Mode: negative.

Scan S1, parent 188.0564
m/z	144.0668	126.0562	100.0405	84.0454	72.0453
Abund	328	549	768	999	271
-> Ion formula C7H10NO5-; adduct and structure open.
Annotated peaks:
  72.0453 C3H6NO-
  84.0454 C4H6NO-
  100.0405 C4H6NO2- (C3H4O3 lost)
  126.0562 C6H8NO2- (CH2O3 lost)
  144.0668 C6H10NO3- (CO2 lost)

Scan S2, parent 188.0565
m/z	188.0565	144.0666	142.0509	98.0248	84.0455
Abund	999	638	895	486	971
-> Ion formula C7H10NO5-; adduct and structure open.
Annotated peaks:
  84.0455 C4H6NO-
  98.0248 C4H4NO2- (C3H6O3 lost)
  142.0509 C6H8NO3- (CH2O2 lost)
  144.0666 C6H10NO3- (CO2 lost)
  188.0565 precursor

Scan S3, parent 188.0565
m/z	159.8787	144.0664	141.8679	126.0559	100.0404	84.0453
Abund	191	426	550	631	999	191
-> Ion formula C7H10NO5-; adduct and structure open.
Annotated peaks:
  84.0453 C4H6NO-
  100.0404 C4H6NO2- (C3H4O3 lost)
  126.0559 C6H8NO2- (CH2O3 lost)
  144.0664 C6H10NO3- (CO2 lost)
